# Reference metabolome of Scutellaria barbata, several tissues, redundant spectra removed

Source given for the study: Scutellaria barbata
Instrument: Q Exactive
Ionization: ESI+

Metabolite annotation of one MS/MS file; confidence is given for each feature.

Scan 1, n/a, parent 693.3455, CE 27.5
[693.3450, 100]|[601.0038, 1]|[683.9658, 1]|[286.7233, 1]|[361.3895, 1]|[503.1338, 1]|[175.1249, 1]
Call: Unknown.

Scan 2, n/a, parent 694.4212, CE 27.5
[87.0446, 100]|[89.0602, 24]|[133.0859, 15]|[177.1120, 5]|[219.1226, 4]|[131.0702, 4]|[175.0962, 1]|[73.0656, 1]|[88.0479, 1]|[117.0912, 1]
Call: Ion C30H64NO16+, likely [M+NH4]+ of C30H60O16; structure open. Likely class: Organooxygen compounds. Confidence 0.98.
Ranked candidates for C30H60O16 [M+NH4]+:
CC(=O)OCCOCCOCCOCCOCCOCCOCCOCCOCCOCCOCCOCCOCCOCCO (in silico) 0.18
something else 0.82
Peaks:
87.0446 = C4H7O2+
89.0602 = C4H9O2+
133.0859 = C6H13O3+
177.1120 = C8H17O4+

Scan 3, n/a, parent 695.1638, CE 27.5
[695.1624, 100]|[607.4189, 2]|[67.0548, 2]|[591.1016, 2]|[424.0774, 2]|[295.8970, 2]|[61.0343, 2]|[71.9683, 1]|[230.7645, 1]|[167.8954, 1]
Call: No annotation.

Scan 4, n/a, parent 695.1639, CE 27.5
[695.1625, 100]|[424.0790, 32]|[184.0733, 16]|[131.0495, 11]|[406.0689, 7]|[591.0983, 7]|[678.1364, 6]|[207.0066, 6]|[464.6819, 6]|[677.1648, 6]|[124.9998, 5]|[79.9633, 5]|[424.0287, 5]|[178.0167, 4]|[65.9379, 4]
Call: Not annotated.

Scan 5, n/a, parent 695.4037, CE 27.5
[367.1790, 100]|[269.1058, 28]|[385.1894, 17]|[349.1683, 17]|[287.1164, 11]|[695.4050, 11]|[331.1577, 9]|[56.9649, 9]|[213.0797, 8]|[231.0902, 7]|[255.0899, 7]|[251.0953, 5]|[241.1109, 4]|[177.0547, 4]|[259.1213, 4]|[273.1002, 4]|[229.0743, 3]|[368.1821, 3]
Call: Not annotated.

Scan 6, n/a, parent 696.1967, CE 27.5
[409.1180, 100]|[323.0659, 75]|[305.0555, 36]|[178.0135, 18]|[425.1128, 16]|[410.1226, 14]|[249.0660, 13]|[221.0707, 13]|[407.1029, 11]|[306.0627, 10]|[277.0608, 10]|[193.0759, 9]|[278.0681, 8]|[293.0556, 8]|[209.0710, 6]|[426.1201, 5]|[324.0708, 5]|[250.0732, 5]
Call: Not annotated.

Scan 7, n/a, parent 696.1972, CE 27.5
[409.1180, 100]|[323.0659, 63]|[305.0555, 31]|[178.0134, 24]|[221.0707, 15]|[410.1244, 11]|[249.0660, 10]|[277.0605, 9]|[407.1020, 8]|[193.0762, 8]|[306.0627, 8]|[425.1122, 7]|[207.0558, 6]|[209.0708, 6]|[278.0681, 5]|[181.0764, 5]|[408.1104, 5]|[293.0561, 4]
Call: Not annotated.

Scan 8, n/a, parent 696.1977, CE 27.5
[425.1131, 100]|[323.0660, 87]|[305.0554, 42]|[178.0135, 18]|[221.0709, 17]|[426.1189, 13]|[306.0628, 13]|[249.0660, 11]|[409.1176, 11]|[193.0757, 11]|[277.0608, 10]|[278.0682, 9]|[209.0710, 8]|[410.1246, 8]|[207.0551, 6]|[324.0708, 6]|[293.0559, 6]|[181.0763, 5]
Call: No annotation.

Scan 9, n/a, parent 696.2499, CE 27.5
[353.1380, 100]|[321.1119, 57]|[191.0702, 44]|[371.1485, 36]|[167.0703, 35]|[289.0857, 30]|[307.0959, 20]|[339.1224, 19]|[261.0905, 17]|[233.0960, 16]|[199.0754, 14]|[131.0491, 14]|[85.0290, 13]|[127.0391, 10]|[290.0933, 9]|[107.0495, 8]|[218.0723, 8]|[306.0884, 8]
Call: Ion C32H42NO16+, likely [M+NH4]+ of C32H38O16; structure open. Confidence 0.95.
Peaks:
85.0290 = C4H5O2+
107.0495 = C7H7O+
127.0391 = C6H7O3+
131.0491 = C9H7O+
167.0703 = C9H11O3+
191.0702 = C11H11O3+
199.0754 = C13H11O2+
233.0960 = C17H13O+
261.0905 = C18H13O2+
289.0857 = C19H13O3+
307.0959 = C19H15O4+
321.1119 = C20H17O4+
339.1224 = C20H19O5+
353.1380 = C21H21O5+
371.1485 = C21H23O6+

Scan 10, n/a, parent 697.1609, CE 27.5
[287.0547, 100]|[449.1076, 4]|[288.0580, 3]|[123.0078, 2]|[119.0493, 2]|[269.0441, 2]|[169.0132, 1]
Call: Ion C30H33O19+, likely [M+H]+ of C30H32O19; structure open. Likely class: Flavonoids. Confidence 0.85.
Peaks:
287.0547 = C15H11O6+

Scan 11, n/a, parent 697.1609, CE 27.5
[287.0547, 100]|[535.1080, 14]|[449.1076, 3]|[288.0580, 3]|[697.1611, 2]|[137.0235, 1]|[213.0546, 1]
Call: Ion C30H33O19+, likely [M+H]+ of C30H32O19; structure open. Likely class: Flavonoids. Confidence 0.85.
Peaks:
287.0547 = C15H11O6+
535.1080 = C24H23O14+
697.1611 = precursor

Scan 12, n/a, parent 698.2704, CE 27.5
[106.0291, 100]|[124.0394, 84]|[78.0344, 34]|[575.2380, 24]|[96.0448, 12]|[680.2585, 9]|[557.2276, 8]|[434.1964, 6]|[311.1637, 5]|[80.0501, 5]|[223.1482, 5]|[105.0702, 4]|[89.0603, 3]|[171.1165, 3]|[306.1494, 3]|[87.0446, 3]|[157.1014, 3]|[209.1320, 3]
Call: Ion C38H40N3O10+, likely [M+H]+ of C38H39N3O10; structure open. Confidence 0.95.
Peaks:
78.0344 = C5H4N+
80.0501 = C5H6N+
96.0448 = C5H6NO+
106.0291 = C6H4NO+
124.0394 = C6H6NO2+
223.1482 = C17H19+
311.1637 = C20H23O3+
434.1964 = C26H28NO5+
557.2276 = C32H33N2O7+
575.2380 = C32H35N2O8+

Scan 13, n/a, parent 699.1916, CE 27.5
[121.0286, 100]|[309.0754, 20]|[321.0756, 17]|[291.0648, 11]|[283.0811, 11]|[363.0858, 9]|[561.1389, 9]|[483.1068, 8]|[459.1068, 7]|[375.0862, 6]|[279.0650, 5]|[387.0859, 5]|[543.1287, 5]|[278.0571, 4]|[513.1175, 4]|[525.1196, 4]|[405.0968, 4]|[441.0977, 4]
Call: Ion C34H35O16+, likely [M+H]+ of C34H34O16; structure open. Likely class: Flavonoids. Confidence 0.96.
Ranked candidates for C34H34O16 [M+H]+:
O=C(OC1C(c2c(O)c(C3OC(CO)C(O)C(O)C3O)c(O)c3c(=O)cc(-c4ccccc4)oc23)OC(CO)C(O)C1O)c1ccc(O)cc1 (in silico) 0.11
O=C(OC1C(c2c(O)c(C3OC(CO)C(O)C(O)C3O)c3oc(-c4ccccc4)cc(=O)c3c2O)OC(CO)C(O)C1O)c1ccc(O)cc1 (in silico) 0.03
something else 0.86
Peaks:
121.0286 = C7H5O2+
279.0650 = C17H11O4+
283.0811 = C13H15O7+
291.0648 = C18H11O4+
309.0754 = C18H13O5+
321.0756 = C19H13O5+
363.0858 = C21H15O6+
375.0862 = C22H15O6+
387.0859 = C23H15O6+
459.1068 = C26H19O8+
561.1389 = C30H25O11+

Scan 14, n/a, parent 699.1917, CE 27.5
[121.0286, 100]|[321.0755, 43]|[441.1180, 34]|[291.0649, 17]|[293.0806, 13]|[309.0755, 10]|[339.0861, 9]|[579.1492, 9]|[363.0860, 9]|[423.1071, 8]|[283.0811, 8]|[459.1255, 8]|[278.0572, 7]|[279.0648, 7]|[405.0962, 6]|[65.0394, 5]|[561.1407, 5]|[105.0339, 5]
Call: Ion C34H35O16+, likely [M+H]+ of C34H34O16; structure open. Likely class: Flavonoids. Confidence 0.96.
Ranked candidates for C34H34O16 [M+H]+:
O=C(OC1C(c2c(O)c(C3OC(CO)C(O)C(O)C3O)c(O)c3c(=O)cc(-c4ccccc4)oc23)OC(CO)C(O)C1O)c1ccc(O)cc1 (in silico) 0.11
O=C(OC1C(c2c(O)c(C3OC(CO)C(O)C(O)C3O)c3oc(-c4ccccc4)cc(=O)c3c2O)OC(CO)C(O)C1O)c1ccc(O)cc1 (in silico) 0.03
something else 0.86
Peaks:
65.0394 = C5H5+
105.0339 = C7H5O+
121.0286 = C7H5O2+
279.0648 = C17H11O4+
283.0811 = C13H15O7+
291.0649 = C18H11O4+
293.0806 = C18H13O4+
309.0755 = C18H13O5+
321.0755 = C19H13O5+
339.0861 = C19H15O6+
363.0860 = C21H15O6+
405.0962 = C23H17O7+
423.1071 = C23H19O8+
441.1180 = C23H21O9+
561.1407 = C30H25O11+
579.1492 = C30H27O12+

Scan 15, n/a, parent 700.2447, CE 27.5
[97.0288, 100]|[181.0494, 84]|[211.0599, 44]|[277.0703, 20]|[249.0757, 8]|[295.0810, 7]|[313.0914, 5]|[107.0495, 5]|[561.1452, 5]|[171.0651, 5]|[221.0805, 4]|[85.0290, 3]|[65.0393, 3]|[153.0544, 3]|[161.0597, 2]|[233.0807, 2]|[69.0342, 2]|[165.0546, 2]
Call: Ion C31H42NO17+, likely [M+NH4]+ of C31H38O17; structure open. Likely class: Tannins. Confidence 0.94.
Peaks:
97.0288 = C5H5O2+
107.0495 = C7H7O+
171.0651 = C8H11O4+
181.0494 = C9H9O4+
211.0599 = C10H11O5+
249.0757 = C13H13O5+
277.0703 = C14H13O6+
295.0810 = C14H15O7+
313.0914 = C14H17O8+
561.1452 = C23H29O16+

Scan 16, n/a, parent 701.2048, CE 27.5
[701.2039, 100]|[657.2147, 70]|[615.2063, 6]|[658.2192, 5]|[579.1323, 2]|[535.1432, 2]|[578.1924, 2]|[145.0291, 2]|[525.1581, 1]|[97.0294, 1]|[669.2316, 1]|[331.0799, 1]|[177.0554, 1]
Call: Ion C32H38NaO16+, likely [M+Na]+ of C32H38O16; structure open. Likely class: Cinnamic acids and derivatives. Confidence 0.96.
Peaks:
615.2063 = C29H36NaO13+ loss of C3H2O3
657.2147 = C31H38NaO14+ loss of CO2
701.2039 = precursor

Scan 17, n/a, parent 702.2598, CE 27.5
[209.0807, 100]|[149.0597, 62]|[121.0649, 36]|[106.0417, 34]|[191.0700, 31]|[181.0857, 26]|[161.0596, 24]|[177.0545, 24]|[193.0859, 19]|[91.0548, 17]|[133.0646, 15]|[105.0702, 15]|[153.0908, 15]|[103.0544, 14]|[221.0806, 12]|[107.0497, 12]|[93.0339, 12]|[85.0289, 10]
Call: Ion C31H44NO17+, likely [M+NH4]+ of C31H40O17; structure open. Confidence 0.99.
Peaks:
85.0289 = C4H5O2+
91.0548 = C7H7+
93.0339 = C6H5O+
103.0544 = C8H7+
105.0702 = C8H9+
106.0417 = C7H6O+•
107.0497 = C7H7O+
121.0649 = C8H9O+
133.0646 = C9H9O+
149.0597 = C9H9O2+
153.0908 = C9H13O2+
161.0596 = C10H9O2+
177.0545 = C10H9O3+
181.0857 = C10H13O3+
191.0700 = C11H11O3+
193.0859 = C11H13O3+
209.0807 = C11H13O4+
221.0806 = C12H13O4+

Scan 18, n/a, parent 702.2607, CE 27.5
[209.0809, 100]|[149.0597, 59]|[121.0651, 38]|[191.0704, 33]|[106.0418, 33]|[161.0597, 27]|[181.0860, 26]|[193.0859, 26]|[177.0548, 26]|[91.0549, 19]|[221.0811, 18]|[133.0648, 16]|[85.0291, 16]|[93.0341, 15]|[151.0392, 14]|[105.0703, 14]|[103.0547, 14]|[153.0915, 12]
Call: Ion C31H44NO17+, likely [M+NH4]+ of C31H40O17; structure open. Confidence 0.99.
Peaks:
85.0291 = C4H5O2+
91.0549 = C7H7+
93.0341 = C6H5O+
103.0547 = C8H7+
105.0703 = C8H9+
106.0418 = C7H6O+•
121.0651 = C8H9O+
133.0648 = C9H9O+
149.0597 = C9H9O2+
151.0392 = C8H7O3+
153.0915 = C9H13O2+
161.0597 = C10H9O2+
177.0548 = C10H9O3+
181.0860 = C10H13O3+
191.0704 = C11H11O3+
193.0859 = C11H13O3+
209.0809 = C11H13O4+
221.0811 = C12H13O4+

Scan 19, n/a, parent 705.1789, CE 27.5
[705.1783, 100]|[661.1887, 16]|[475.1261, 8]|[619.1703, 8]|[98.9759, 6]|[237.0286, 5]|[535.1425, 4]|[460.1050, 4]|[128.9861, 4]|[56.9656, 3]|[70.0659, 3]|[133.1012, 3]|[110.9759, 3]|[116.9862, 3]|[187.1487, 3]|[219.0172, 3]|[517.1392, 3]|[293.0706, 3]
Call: Level 4: C29H32ClF3N4O11 | [M+H]+.
Peaks:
70.0659 = C4H8N+
116.9862 = C3FNO3+•
133.1012 = C10H13+
619.1703 = C29H32ClN2O11+ loss of HF3N2
661.1887 = C28H33ClF3N4O9+ loss of CO2
705.1783 = precursor

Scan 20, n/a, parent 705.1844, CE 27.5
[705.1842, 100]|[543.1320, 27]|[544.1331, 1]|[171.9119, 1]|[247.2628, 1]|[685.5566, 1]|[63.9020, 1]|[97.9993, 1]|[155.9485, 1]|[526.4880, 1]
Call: Unassigned.

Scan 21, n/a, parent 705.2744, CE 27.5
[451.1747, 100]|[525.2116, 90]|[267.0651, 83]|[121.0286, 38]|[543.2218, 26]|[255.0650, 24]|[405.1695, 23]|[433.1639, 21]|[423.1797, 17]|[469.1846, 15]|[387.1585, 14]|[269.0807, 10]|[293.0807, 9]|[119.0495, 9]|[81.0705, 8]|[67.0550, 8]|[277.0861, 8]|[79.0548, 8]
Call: Ion C35H45O15+, likely [M+H]+ of C35H44O15; structure open. Confidence 0.96.
Peaks:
67.0550 = C5H7+
79.0548 = C6H7+
81.0705 = C6H9+
119.0495 = C8H7O+
121.0286 = C7H5O2+
255.0650 = C15H11O4+
267.0651 = C16H11O4+
269.0807 = C16H13O4+
277.0861 = C18H13O3+
293.0807 = C18H13O4+
387.1585 = C25H23O4+
405.1695 = C25H25O5+
423.1797 = C25H27O6+
433.1639 = C26H25O6+
451.1747 = C26H27O7+
469.1846 = C26H29O8+
525.2116 = C29H33O9+
543.2218 = C29H35O10+

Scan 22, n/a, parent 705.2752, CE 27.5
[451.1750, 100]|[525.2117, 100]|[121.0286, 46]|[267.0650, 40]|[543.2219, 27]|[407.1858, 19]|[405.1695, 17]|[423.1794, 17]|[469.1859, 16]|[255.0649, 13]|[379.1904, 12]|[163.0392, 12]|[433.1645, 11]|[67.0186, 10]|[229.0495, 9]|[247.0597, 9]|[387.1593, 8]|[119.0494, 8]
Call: Ion C35H45O15+, likely [M+H]+ of C35H44O15; structure open. Confidence 0.96.
Peaks:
67.0186 = C4H3O+
119.0494 = C8H7O+
121.0286 = C7H5O2+
163.0392 = C9H7O3+
229.0495 = C13H9O4+
247.0597 = C13H11O5+
255.0649 = C15H11O4+
267.0650 = C16H11O4+
379.1904 = C24H27O4+
387.1593 = C25H23O4+
405.1695 = C25H25O5+
407.1858 = C25H27O5+
423.1794 = C25H27O6+
433.1645 = C26H25O6+
451.1750 = C26H27O7+
469.1859 = C26H29O8+
525.2117 = C29H33O9+
543.2219 = C29H35O10+

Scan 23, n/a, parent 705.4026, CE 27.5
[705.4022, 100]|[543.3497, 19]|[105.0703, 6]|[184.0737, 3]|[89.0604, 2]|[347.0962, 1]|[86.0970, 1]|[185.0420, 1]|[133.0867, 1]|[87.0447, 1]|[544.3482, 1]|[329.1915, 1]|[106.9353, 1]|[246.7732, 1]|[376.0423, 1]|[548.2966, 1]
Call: Ion C33H62NaO14+, likely [M+Na]+ of C33H62O14; structure open. Likely class: Glycerolipids. Confidence 0.93.
Peaks:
87.0447 = C4H7O2+
89.0604 = C4H9O2+
105.0703 = C8H9+
133.0867 = C6H13O3+
184.0737 = C9H12O4+•
185.0420 = C6H10NaO5+
347.0962 = C12H20NaO10+
543.3497 = C27H52NaO9+
705.4022 = precursor

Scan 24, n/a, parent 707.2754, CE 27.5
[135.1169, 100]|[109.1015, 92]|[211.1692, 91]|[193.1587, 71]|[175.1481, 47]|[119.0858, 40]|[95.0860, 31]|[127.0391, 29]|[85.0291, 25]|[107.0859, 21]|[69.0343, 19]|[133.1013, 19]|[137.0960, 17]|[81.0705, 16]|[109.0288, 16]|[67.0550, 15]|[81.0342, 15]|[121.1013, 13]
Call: Level 4: C31H46O18 | [M+H]+.
Peaks:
67.0550 = C5H7+
69.0343 = C4H5O+
81.0342 = C5H5O+
81.0705 = C6H9+
85.0291 = C4H5O2+
95.0860 = C7H11+
107.0859 = C8H11+
109.0288 = C6H5O2+
109.1015 = C8H13+
119.0858 = C9H11+
121.1013 = C9H13+
127.0391 = C6H7O3+
133.1013 = C10H13+
135.1169 = C10H15+
137.0960 = C9H13O+
175.1481 = C13H19+
193.1587 = C13H21O+
211.1692 = C13H23O2+

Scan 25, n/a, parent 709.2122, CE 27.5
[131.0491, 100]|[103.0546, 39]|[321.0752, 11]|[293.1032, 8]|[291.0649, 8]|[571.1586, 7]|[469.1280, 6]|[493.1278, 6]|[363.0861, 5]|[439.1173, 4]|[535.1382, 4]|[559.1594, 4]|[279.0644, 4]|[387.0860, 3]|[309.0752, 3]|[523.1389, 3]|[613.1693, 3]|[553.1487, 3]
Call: Ion C36H37O15+, likely [M+H]+ of C36H36O15; structure open. Likely class: Flavonoids. Confidence 0.99.
Peaks:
103.0546 = C8H7+
131.0491 = C9H7O+
291.0649 = C18H11O4+
293.1032 = C15H17O6+
321.0752 = C19H13O5+
363.0861 = C21H15O6+
469.1280 = C28H21O7+
571.1586 = C32H27O10+

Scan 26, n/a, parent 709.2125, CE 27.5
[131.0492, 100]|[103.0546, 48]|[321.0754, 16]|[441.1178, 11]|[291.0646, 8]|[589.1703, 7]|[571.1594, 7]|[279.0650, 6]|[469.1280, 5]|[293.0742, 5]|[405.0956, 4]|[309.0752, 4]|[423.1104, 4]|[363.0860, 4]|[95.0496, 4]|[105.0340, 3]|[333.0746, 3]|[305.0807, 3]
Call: Ion C36H37O15+, likely [M+H]+ of C36H36O15; structure open. Likely class: Flavonoids. Confidence 0.99.
Peaks:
103.0546 = C8H7+
131.0492 = C9H7O+
279.0650 = C17H11O4+
291.0646 = C18H11O4+
309.0752 = C18H13O5+
321.0754 = C19H13O5+
441.1178 = C23H21O9+
469.1280 = C28H21O7+
571.1594 = C32H27O10+
589.1703 = C32H29O11+

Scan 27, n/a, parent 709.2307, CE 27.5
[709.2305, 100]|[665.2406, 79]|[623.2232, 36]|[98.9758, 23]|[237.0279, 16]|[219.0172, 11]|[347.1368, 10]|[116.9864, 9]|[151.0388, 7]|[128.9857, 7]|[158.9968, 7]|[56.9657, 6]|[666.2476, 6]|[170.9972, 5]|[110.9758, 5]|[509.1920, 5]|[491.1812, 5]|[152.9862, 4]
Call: Unassigned.

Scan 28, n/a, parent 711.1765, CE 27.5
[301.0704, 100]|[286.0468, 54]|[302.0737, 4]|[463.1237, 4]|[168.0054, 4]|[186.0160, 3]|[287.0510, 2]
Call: Ion C31H35O19+, likely [M+H]+ of C31H34O19; structure open. Likely class: Flavonoids. Confidence 0.82.
Peaks:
286.0468 = C15H10O6+•
301.0704 = C16H13O6+

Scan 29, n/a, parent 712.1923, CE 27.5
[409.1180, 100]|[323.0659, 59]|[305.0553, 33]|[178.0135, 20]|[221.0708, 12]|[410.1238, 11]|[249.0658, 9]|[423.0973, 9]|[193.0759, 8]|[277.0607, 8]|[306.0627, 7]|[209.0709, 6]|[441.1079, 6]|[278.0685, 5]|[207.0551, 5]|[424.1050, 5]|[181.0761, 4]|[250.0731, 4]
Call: Unassigned.
